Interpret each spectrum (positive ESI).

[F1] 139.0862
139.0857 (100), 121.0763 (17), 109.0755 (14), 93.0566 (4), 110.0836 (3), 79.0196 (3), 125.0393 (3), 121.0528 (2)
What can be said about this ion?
Assigned ions: 121.0763 C7H9N2+, 109.0755 C6H9N2+. Likely formula C7H10N2O ([M+H]+, ion C7H11N2O+). RT = 273 s.
Structure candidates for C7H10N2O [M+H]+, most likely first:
  2-(3-methylpyrazin-2-yl)ethanol, Cc1nccnc1CCO, p=0.22
  2-(6-methylpyrazin-2-yl)ethanol, Cc1cncc(CCO)n1, p=0.21
  2-(5-methylpyrazin-2-yl)ethanol, Cc1cnc(CCO)cn1, p=0.05
  3-(2-methyl-1H-imidazol-5-yl)prop-2-en-1-ol, Cc1ncc(C=CCO)[nH]1, p=0.03
  none of these, p=0.49

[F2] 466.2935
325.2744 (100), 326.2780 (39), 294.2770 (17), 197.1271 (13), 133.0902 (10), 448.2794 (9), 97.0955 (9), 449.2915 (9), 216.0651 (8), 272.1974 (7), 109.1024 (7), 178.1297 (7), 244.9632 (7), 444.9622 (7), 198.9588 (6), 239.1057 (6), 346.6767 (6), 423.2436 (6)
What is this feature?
Peaks explained: 448.2794 C22H43NO6P+, 294.2770 C19H36NO+, 239.1057 C16H15O2+. lysophosphatidylethanolamine; LPE 17:1; C22H44NO7P; [M+H]+. Double-bond position and branching are not determined. RT = 277 s

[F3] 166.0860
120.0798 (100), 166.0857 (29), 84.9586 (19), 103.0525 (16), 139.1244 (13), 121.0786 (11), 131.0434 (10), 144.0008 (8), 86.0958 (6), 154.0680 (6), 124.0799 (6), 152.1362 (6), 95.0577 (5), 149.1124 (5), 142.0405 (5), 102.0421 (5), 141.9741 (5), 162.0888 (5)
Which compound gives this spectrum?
Assigned ions: 120.0798 C8H10N+, 103.0525 C8H7+. Likely formula C9H11NO2 ([M+H]+, ion C9H12NO2+). RT = 280 s.
Structure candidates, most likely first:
  Cinnamic acid, O=C(O)C=Cc1ccccc1 as [M+NH4]+, p=0.10
  Phenylalanine, NC(Cc1ccccc1)C(=O)O as [M+H]+, p=0.08
  none of these, p=0.82

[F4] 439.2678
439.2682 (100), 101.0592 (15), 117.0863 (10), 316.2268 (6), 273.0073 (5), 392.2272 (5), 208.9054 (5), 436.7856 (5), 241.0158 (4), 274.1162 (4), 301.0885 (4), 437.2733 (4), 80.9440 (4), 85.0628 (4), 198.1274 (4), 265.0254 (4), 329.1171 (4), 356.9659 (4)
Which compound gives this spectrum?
Unassigned. RT = 339 s

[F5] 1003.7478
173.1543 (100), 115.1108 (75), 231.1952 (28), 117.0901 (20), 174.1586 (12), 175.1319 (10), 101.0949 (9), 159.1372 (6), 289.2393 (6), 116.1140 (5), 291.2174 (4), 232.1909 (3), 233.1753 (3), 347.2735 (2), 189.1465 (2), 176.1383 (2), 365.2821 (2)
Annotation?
Not annotated. RT = 435 s

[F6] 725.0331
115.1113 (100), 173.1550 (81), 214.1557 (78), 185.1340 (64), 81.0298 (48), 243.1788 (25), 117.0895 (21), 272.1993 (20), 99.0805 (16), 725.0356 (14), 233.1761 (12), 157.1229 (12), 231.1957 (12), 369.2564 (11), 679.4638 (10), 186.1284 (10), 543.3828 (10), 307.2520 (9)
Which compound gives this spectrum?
No annotation. RT = 507 s

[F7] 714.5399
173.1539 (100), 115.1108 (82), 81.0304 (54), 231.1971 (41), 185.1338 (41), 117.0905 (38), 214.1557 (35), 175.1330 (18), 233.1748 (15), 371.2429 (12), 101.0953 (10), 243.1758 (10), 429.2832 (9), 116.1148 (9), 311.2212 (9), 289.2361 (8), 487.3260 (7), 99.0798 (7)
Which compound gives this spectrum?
Not annotated. RT = 508 s

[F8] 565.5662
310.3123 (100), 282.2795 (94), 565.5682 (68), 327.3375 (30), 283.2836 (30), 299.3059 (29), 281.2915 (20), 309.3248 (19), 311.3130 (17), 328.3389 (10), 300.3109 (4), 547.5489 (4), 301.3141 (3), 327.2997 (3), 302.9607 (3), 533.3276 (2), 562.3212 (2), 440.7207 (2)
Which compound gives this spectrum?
Unassigned. RT = 564 s

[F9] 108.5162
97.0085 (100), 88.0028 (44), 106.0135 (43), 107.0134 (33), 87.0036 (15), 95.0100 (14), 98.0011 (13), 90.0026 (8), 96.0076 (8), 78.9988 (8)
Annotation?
Not annotated. RT = 601 s

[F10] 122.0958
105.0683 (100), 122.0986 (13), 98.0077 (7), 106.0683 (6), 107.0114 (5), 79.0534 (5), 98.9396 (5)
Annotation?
Fragment formulas: 105.0683 C8H9+, 79.0534 C6H7+. Composition C8H12N+; not identified further. RT = 705 s

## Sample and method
Organism or sample type: Escherichia coli
MS platform: maXis 4G
Preparation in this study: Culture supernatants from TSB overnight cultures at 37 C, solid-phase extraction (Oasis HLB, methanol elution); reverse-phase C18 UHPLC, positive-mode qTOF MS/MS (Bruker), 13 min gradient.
Medium: tryptic soy broth
Material: culture supernatant
Extract: solid-phase extraction, methanol eluate
Dataset: AMG Bloom Attack
Tags: bacteria, cultures, bloom
